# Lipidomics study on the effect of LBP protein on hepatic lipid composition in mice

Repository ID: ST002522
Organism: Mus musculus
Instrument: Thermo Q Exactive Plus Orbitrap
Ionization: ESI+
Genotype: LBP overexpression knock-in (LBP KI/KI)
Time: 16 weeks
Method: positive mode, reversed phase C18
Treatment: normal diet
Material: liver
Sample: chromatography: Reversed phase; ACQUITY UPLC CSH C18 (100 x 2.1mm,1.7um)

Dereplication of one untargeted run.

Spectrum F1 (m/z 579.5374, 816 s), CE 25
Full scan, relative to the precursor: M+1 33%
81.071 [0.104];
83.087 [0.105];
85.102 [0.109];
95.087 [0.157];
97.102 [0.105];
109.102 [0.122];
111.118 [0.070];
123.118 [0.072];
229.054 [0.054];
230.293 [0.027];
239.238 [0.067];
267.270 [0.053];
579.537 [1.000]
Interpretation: Composition C37H71O4+; not identified further. Likely class: Glycerolipids.

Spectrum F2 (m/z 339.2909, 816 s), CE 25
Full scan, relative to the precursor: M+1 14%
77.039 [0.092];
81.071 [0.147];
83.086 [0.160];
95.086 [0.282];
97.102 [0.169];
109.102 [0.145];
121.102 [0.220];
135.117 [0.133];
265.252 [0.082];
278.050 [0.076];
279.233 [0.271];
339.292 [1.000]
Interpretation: Composition C21H39O3+; not identified further.

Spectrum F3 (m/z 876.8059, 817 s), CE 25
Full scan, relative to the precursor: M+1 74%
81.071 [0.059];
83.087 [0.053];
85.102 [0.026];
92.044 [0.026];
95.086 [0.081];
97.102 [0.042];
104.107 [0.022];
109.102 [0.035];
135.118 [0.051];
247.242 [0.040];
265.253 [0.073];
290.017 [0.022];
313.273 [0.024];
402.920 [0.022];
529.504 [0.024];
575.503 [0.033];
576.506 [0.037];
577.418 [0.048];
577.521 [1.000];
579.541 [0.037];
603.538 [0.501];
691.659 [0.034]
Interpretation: triacylglycerol; TG 52:2; C55H102O6; [M+NH4]+.

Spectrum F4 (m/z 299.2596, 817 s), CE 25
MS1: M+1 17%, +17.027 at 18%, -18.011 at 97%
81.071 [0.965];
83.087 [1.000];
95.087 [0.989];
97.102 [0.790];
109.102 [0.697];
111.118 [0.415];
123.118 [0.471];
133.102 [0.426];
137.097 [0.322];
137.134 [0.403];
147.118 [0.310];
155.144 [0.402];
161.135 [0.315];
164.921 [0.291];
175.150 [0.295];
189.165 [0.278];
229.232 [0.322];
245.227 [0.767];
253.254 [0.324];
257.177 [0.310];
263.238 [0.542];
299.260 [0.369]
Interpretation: Composition C18H35O3+; not identified further.

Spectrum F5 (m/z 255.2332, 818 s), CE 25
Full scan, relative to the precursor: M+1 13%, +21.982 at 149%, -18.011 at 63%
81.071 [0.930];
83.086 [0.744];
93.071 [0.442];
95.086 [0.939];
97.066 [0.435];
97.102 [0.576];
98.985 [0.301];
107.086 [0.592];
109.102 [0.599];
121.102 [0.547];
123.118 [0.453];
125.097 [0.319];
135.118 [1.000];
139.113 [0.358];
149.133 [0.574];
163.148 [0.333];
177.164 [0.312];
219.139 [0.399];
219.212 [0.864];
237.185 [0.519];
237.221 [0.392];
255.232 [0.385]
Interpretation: Composition C16H31O2+; not identified further.

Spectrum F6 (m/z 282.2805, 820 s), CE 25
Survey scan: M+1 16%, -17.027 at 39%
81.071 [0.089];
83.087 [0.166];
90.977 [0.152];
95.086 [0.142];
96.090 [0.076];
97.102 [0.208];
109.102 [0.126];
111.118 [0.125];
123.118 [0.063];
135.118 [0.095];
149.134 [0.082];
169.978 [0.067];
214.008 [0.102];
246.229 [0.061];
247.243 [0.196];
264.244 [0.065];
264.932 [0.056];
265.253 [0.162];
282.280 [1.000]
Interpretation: Composition C18H36NO+; not identified further. Likely class: Fatty Acyls.

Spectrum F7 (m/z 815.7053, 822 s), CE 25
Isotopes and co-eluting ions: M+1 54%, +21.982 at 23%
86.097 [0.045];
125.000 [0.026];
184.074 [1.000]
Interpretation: [M+H]+ of SM 42:1;O2, C47H95N2O6P.

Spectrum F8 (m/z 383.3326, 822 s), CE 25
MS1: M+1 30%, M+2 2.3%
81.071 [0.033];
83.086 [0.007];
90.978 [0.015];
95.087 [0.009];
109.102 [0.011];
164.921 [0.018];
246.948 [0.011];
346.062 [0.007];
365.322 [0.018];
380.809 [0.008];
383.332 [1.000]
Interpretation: Composition C27H43O+; not identified further. Likely class: Steroids and steroid derivatives.
Chance of each structure: 21% 3,5-cholestadien-7-one, CC(C)CCCC(C)C1CCC2C3C(=O)C=C4C=CCCC4(C)C3CCC12C as [M+H]+; 12% CC(C)CCCC(C)C1CCC2C3=CC=C4CC(=O)CCC4(C)C3CCC21C as [M+H]+; 6% 7-Oxocholesterol, CC(C)CCCC(C)C1CCC2C3C(=O)C=C4CC(O)CCC4(C)C3CCC12C as [M+H-H2O]+; 5% CC(C)CCCC(C)C1CCC2C3C(C=O)=C4C=CCCC4(C)C3CCC12C as [M+H]+; 3% CC(C)CCCC(C)C1CCC2C3CC(=O)C4=CC=CCC4(C)C3CCC12C as [M+H]+; 53% none of these

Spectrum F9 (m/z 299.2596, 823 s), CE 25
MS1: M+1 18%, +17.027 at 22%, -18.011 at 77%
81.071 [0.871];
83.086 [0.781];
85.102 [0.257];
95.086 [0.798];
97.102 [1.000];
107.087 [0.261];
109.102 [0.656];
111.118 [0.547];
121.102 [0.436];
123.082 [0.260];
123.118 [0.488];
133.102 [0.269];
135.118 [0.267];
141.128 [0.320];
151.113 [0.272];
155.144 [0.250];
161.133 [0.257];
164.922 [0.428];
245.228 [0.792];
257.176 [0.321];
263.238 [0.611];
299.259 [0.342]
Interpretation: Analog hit: FA 18:2 | [M+H]+ | delta +18.0106 | +H2O. 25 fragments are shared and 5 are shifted. Ion formula C18H35O3+. The link is tentative.

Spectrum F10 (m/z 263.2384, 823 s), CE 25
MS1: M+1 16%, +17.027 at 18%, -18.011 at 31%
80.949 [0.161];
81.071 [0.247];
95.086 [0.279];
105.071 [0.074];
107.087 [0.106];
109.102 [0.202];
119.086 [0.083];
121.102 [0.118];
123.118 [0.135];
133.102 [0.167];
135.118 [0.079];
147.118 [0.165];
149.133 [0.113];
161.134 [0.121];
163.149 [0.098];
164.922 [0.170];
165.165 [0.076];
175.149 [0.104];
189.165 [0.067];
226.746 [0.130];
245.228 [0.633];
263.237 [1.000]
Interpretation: No annotation.

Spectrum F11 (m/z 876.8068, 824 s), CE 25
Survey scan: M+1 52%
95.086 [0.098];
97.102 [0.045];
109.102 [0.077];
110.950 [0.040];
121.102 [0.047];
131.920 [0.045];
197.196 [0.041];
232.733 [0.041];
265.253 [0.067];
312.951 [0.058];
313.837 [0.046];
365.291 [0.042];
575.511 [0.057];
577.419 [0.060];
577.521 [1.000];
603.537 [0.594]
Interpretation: [M+NH4]+ of TG 52:2, C55H102O6 (rule-based lipid annotation).

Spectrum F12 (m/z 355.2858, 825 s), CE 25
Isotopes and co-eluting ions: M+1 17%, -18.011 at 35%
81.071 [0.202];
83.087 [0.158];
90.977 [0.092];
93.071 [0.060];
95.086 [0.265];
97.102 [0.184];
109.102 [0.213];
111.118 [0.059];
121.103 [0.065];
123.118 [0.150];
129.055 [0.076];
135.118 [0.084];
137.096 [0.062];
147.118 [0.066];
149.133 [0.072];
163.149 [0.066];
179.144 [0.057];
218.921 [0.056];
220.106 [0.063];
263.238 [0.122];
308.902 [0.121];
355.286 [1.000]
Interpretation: Composition C21H39O4+; not identified further.

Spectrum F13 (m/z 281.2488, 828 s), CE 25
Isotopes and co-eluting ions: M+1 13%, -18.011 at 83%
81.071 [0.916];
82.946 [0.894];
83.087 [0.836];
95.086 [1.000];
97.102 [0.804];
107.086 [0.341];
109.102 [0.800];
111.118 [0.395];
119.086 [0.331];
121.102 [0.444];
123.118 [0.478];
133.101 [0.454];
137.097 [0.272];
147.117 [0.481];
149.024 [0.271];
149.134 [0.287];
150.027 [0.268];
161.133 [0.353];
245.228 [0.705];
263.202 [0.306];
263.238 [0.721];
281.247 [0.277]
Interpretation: Composition C18H33O2+; not identified further.

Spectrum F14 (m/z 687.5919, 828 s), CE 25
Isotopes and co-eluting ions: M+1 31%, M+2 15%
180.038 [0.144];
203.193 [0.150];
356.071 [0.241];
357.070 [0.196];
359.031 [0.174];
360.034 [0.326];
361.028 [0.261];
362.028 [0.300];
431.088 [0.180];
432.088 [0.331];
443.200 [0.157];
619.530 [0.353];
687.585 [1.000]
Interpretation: Unknown.

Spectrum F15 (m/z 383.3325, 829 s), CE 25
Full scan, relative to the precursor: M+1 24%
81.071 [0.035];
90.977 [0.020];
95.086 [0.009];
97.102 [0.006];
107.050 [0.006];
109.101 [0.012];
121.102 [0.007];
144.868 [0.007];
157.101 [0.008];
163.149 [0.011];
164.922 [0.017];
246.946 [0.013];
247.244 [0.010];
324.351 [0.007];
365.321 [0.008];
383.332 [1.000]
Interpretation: Composition C27H43O+; not identified further. Likely class: Steroids and steroid derivatives.
Chance of each structure: 21% 3,5-cholestadien-7-one, CC(C)CCCC(C)C1CCC2C3C(=O)C=C4C=CCCC4(C)C3CCC12C as [M+H]+; 12% CC(C)CCCC(C)C1CCC2C3=CC=C4CC(=O)CCC4(C)C3CCC21C as [M+H]+; 6% 7-Oxocholesterol, CC(C)CCCC(C)C1CCC2C3C(=O)C=C4CC(O)CCC4(C)C3CCC12C as [M+H-H2O]+; 5% CC(C)CCCC(C)C1CCC2C3C(C=O)=C4C=CCCC4(C)C3CCC12C as [M+H]+; 3% CC(C)CCCC(C)C1CCC2C3CC(=O)C4=CC=CCC4(C)C3CCC12C as [M+H]+; 53% none of these

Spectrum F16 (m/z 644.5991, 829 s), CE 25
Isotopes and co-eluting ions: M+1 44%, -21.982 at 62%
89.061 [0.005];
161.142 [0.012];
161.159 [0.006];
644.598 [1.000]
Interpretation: [M+Na]+ of Cer 40:1;O2, C40H79NO3. Another ion of the same compound would help confirm this.

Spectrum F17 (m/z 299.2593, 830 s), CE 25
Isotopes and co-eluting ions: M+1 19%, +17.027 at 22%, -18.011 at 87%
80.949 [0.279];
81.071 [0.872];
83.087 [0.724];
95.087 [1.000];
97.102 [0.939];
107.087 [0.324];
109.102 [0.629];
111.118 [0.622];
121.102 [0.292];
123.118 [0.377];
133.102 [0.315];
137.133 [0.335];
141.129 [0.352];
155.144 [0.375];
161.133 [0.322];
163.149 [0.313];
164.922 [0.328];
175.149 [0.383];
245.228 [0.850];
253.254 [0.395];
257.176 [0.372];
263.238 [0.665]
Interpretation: Composition C18H35O3+; not identified further.

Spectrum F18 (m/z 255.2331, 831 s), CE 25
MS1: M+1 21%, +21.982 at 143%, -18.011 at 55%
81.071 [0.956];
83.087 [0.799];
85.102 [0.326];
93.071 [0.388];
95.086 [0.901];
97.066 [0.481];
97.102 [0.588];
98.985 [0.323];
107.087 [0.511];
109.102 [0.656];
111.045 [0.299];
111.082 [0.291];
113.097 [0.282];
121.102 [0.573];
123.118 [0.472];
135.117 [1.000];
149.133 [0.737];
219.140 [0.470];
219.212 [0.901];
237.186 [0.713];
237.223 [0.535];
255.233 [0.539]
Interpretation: Composition C16H31O2+; not identified further. Likely class: Fatty Acyls.

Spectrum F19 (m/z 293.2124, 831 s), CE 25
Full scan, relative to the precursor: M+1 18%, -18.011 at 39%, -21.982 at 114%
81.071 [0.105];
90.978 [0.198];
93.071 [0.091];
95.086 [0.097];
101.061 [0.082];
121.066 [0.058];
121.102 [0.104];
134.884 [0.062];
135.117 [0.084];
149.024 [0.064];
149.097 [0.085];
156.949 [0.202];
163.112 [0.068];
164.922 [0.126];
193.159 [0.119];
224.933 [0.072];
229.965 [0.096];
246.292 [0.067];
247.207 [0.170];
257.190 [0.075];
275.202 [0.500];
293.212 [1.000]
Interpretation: Composition C18H29O3+; not identified further.

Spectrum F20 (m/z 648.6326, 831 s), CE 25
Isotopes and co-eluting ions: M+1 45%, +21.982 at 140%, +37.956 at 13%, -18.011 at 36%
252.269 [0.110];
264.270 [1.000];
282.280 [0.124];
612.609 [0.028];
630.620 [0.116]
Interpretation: Cer 18:1;O2/24:1, C42H81NO3, [M+H]+; ceramide by its class-specific fragments.

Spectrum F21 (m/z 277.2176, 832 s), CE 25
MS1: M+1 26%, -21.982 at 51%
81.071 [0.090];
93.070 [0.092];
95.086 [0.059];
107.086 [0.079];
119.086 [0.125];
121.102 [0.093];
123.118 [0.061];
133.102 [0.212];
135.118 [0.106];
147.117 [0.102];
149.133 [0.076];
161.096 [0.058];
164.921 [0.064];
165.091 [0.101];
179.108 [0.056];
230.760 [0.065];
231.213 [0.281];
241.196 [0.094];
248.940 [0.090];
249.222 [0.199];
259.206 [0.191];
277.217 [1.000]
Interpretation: Composition C18H29O2+; not identified further.

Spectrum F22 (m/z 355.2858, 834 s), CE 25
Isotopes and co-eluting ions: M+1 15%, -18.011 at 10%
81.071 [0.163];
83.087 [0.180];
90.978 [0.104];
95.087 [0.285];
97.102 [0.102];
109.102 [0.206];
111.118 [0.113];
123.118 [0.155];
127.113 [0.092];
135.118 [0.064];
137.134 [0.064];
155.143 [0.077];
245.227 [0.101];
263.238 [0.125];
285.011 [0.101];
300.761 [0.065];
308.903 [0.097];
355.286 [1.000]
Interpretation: Composition C21H39O4+; not identified further.

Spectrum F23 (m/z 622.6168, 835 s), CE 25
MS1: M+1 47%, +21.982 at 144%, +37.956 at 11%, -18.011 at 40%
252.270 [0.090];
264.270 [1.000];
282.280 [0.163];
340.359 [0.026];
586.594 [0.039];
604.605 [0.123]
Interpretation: Lipid: Cer 18:1;O2/22:0 (C40H79NO3, [M+H]+).

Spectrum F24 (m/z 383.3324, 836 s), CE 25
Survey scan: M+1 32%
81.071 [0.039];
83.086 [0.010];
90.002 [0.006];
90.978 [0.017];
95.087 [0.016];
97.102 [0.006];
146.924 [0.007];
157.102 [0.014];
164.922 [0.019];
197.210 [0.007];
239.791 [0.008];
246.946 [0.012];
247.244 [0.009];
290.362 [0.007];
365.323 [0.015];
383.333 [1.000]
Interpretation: Composition C27H43O+; not identified further. Likely class: Steroids and steroid derivatives.
Chance of each structure: 21% 3,5-cholestadien-7-one, CC(C)CCCC(C)C1CCC2C3C(=O)C=C4C=CCCC4(C)C3CCC12C as [M+H]+; 12% CC(C)CCCC(C)C1CCC2C3=CC=C4CC(=O)CCC4(C)C3CCC21C as [M+H]+; 6% 7-Oxocholesterol, CC(C)CCCC(C)C1CCC2C3C(=O)C=C4CC(O)CCC4(C)C3CCC12C as [M+H-H2O]+; 5% CC(C)CCCC(C)C1CCC2C3C(C=O)=C4C=CCCC4(C)C3CCC12C as [M+H]+; 3% CC(C)CCCC(C)C1CCC2C3CC(=O)C4=CC=CCC4(C)C3CCC12C as [M+H]+; 53% none of these

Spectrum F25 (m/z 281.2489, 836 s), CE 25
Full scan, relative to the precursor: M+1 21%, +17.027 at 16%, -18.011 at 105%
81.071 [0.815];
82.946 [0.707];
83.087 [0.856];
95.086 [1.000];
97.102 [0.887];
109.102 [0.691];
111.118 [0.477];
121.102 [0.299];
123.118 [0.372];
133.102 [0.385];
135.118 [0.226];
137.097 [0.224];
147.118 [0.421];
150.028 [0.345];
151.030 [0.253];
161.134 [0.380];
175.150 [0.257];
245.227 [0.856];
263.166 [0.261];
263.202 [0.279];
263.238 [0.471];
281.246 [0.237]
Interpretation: Composition C18H33O2+; not identified further. Likely class: Fatty Acyls.
